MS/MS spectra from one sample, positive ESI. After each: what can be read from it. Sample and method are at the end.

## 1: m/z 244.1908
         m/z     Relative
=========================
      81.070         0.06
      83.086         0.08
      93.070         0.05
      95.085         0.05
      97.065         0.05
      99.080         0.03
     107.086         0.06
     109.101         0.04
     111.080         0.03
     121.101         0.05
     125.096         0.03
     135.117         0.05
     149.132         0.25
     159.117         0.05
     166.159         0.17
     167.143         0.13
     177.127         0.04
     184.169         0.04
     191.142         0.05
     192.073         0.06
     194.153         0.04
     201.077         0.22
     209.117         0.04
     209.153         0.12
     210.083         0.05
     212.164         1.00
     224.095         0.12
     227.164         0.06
C13H26NO3+; most likely C13H25NO3 as [M+H]+. No structure assigned. Estimated probability 0.96. It comes off at 8.3 min.
Peaks: 81.070 C6H9+; 83.086 C6H11+; 93.070 C7H9+; 95.085 C7H11+; 97.065 C6H9O+; 107.086 C8H11+; 121.101 C9H13+; 135.117 C10H15+; 149.132 C11H17+; 159.117 C12H15+; 166.159 C11H20N+; 167.143 C11H19O+; 184.169 C11H22NO+; 191.142 C13H19O+; 194.153 C12H20NO+; 209.153 C13H21O2+; 212.164 C12H22NO2+; 227.164 C13H23O3+

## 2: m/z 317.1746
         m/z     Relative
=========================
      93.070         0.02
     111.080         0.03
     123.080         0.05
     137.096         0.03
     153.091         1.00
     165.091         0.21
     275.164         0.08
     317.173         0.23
C19H25O4+; most likely C19H24O4 as [M+H]+. No structure assigned. Estimated probability 0.94. It comes off at 8.3 min.
Peaks: 153.091 C9H13O2+; 165.091 C10H13O2+; 275.164 C17H23O3+; 317.173 C19H25O4+ (precursor)

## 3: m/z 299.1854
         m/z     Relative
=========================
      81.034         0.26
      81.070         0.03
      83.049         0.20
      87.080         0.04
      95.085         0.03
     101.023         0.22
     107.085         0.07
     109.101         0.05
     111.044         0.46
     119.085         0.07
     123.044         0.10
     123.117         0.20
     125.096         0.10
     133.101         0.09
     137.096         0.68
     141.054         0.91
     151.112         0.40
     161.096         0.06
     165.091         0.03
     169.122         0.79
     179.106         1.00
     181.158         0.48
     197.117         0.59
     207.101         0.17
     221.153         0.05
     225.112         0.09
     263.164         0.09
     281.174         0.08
Composition C16H27O5+; not identified further. Estimated probability 0.97. It comes off at 8.3 min.
Peaks: 81.034 C5H5O+; 83.049 C5H7O+; 87.080 C5H11O+; 101.023 C4H5O3+; 107.085 C8H11+; 109.101 C8H13+; 111.044 C6H7O2+; 119.085 C9H11+; 123.044 C7H7O2+; 123.117 C9H15+; 125.096 C8H13O+; 133.101 C10H13+; 137.096 C9H13O+; 141.054 C7H9O3+; 151.112 C10H15O+; 161.096 C11H13O+; 169.122 C10H17O2+; 179.106 C11H15O2+; 181.158 C12H21O+; 197.117 C11H17O3+; 221.153 C14H21O2+; 225.112 C12H17O4+; 263.164 C16H23O3+; 281.174 C16H25O4+

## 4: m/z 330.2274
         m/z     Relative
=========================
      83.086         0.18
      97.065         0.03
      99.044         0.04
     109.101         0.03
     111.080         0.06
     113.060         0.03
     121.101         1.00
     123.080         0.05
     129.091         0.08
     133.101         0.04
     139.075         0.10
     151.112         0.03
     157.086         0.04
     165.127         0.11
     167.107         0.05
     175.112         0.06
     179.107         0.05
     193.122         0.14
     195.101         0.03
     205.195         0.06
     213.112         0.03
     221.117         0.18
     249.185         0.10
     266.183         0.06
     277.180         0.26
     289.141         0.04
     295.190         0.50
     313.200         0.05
C17H32NO5+; most likely C17H28O5 as [M+NH4]+. No structure assigned. Estimated probability 0.99. It comes off at 8.3 min.
Peaks: 83.086 C6H11+; 111.080 C7H11O+; 121.101 C9H13+; 129.091 C7H13O2+; 139.075 C8H11O2+; 165.127 C11H17O+; 167.107 C10H15O2+; 175.112 C12H15O+; 179.107 C11H15O2+; 205.195 C15H25+; 249.185 C16H25O2+; 277.180 C17H25O3+; 295.190 C17H27O4+
Candidates for C17H28O5 [M+NH4]+, with the chance of each: Neomethynolide, CC1CC(C)C(O)C(C)C(=O)OC(C(C)O)C(C)C=CC1=O: 0.07; Methynolide, CCC1OC(=O)C(C)C(O)C(C)CC(C)C(=O)C=CC1(C)O: 0.05; CCC1OC(=O)C(C)C(O)C(C)CC(C)(O)C(=O)C=CC1C: 0.04; none of these: 0.84

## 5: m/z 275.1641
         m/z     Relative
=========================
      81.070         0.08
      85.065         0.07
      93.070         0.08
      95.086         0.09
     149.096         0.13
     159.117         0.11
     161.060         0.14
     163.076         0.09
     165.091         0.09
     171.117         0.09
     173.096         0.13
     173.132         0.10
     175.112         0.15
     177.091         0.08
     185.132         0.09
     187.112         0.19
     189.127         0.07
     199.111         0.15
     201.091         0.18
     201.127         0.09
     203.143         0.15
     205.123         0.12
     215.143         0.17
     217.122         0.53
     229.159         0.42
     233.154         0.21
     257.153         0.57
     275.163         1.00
Composition C17H23O3+; not identified further. Estimated probability 1.00. It comes off at 8.4 min.
Peaks: 81.070 C6H9+; 85.065 C5H9O+; 93.070 C7H9+; 95.086 C7H11+; 149.096 C10H13O+; 159.117 C12H15+; 161.060 C10H9O2+; 163.076 C10H11O2+; 165.091 C10H13O2+; 171.117 C13H15+; 173.096 C12H13O+; 173.132 C13H17+; 175.112 C12H15O+; 177.091 C11H13O2+; 185.132 C14H17+; 187.112 C13H15O+; 189.127 C13H17O+; 199.111 C14H15O+; 201.091 C13H13O2+; 201.127 C14H17O+; 203.143 C14H19O+; 205.123 C13H17O2+; 215.143 C15H19O+; 217.122 C14H17O2+; 229.159 C16H21O+; 233.154 C15H21O2+; 257.153 C17H21O2+; 275.163 C17H23O3+ (precursor)

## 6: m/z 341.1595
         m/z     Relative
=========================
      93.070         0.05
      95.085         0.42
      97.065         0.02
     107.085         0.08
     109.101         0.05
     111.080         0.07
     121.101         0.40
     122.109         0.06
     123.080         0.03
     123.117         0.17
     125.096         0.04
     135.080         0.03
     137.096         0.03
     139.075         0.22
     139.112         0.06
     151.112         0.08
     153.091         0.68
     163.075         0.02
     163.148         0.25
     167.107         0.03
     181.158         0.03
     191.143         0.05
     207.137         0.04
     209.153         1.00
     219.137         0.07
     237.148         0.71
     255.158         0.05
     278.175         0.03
Ion formula probably C17H25O7+. Estimated probability 0.58. It comes off at 8.4 min.
Peaks: 93.070 C7H9+; 95.085 C7H11+; 107.085 C8H11+; 109.101 C8H13+; 111.080 C7H11O+; 121.101 C9H13+; 123.117 C9H15+; 139.075 C8H11O2+; 139.112 C9H15O+; 151.112 C10H15O+; 153.091 C9H13O2+; 163.148 C12H19+; 191.143 C13H19O+; 209.153 C13H21O2+; 219.137 C14H19O2+; 237.148 C14H21O3+; 255.158 C14H23O4+

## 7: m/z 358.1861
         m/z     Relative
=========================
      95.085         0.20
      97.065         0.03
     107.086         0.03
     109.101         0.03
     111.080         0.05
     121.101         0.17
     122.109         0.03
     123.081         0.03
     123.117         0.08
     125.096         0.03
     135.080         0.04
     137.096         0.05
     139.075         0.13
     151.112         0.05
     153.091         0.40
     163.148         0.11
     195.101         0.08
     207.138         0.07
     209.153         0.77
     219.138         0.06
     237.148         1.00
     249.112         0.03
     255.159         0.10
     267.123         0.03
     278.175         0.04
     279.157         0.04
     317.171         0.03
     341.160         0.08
Ion formula probably C17H28NO7+. Estimated probability 0.81. It comes off at 8.4 min.
Peaks: 95.085 C7H11+; 111.080 C7H11O+; 121.101 C9H13+; 123.117 C9H15+; 135.080 C9H11O+; 137.096 C9H13O+; 139.075 C8H11O2+; 151.112 C10H15O+; 153.091 C9H13O2+; 163.148 C12H19+; 195.101 C11H15O3+; 207.138 C13H19O2+; 209.153 C13H21O2+; 219.138 C14H19O2+; 237.148 C14H21O3+; 255.159 C14H23O4+; 278.175 C16H24NO3+; 341.160 C17H25O7+

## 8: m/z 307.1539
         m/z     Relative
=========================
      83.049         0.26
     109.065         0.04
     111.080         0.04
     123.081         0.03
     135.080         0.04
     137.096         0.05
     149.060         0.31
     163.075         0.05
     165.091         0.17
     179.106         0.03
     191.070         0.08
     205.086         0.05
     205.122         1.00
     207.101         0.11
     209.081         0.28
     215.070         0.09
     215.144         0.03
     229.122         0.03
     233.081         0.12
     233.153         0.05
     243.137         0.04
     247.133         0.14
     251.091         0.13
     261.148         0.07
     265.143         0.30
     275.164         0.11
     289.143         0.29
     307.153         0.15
C17H23O5+; most likely C17H22O5 as [M+H]+. No structure assigned. Estimated probability 0.83. It comes off at 8.4 min.
Peaks: 83.049 C5H7O+; 111.080 C7H11O+; 137.096 C9H13O+; 149.060 C9H9O2+; 163.075 C10H11O2+; 165.091 C10H13O2+; 191.070 C11H11O3+; 205.086 C12H13O3+; 205.122 C13H17O2+; 207.101 C12H15O3+; 209.081 C11H13O4+; 233.081 C13H13O4+; 233.153 C15H21O2+; 243.137 C16H19O2+; 247.133 C15H19O3+; 251.091 C13H15O5+; 261.148 C16H21O3+; 265.143 C15H21O4+; 289.143 C17H21O4+; 307.153 C17H23O5+ (precursor)

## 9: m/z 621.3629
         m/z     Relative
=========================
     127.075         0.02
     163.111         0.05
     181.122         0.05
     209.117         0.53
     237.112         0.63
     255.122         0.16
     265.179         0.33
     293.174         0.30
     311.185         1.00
Composition C34H53O10+; not identified further. Estimated probability 0.92. It comes off at 8.5 min.
Peaks: 163.111 C11H15O+; 181.122 C11H17O2+; 209.117 C12H17O3+; 237.112 C13H17O4+; 255.122 C13H19O5+; 265.179 C16H25O3+; 293.174 C17H25O4+; 311.185 C17H27O5+

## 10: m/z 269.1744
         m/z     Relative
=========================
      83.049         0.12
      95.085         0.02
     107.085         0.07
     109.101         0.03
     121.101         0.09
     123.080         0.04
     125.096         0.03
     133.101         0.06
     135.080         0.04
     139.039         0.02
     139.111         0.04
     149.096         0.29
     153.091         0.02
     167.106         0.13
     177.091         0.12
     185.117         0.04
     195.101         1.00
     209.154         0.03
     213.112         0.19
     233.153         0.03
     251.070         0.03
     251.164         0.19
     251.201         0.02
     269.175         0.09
Composition C15H25O4+; not identified further. Estimated probability 1.00. It comes off at 8.5 min.
Peaks: 83.049 C5H7O+; 107.085 C8H11+; 121.101 C9H13+; 133.101 C10H13+; 135.080 C9H11O+; 149.096 C10H13O+; 167.106 C10H15O2+; 195.101 C11H15O3+; 213.112 C11H17O4+; 251.164 C15H23O3+; 269.175 C15H25O4+ (precursor)

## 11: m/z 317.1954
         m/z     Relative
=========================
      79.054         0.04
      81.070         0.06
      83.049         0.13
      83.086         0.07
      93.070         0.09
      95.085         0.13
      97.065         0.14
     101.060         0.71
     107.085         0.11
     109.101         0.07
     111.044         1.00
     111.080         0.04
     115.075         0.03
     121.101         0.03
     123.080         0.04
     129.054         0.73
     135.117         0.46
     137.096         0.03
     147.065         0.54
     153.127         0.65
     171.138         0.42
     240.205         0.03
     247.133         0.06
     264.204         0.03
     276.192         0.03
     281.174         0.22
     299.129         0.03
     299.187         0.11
C16H29O6+; most likely C16H28O6 as [M+H]+. No structure assigned. Estimated probability 0.96. It comes off at 8.5 min.
Peaks: 81.070 C6H9+; 83.049 C5H7O+; 83.086 C6H11+; 93.070 C7H9+; 95.085 C7H11+; 97.065 C6H9O+; 101.060 C5H9O2+; 107.085 C8H11+; 109.101 C8H13+; 111.044 C6H7O2+; 129.054 C6H9O3+; 135.117 C10H15+; 147.065 C6H11O4+; 153.127 C10H17O+; 171.138 C10H19O2+; 247.133 C15H19O3+; 281.174 C16H25O4+

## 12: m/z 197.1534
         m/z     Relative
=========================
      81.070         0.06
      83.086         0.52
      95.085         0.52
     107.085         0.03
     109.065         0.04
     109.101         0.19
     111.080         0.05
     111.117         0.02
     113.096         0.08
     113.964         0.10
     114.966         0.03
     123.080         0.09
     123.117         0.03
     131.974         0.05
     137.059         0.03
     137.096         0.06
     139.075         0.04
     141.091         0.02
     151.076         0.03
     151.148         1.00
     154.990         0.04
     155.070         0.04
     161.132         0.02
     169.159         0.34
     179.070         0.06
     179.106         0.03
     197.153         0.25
Composition C12H21O2+; not identified further. Estimated probability 0.99. It comes off at 8.5 min.
Peaks: 81.070 C6H9+; 83.086 C6H11+; 95.085 C7H11+; 109.065 C7H9O+; 109.101 C8H13+; 111.080 C7H11O+; 113.096 C7H13O+; 137.096 C9H13O+; 151.148 C11H19+; 169.159 C11H21O+; 197.153 C12H21O2+ (precursor)

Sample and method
Mass spectrometer: Q Exactive
This injection: run type: blank
Study: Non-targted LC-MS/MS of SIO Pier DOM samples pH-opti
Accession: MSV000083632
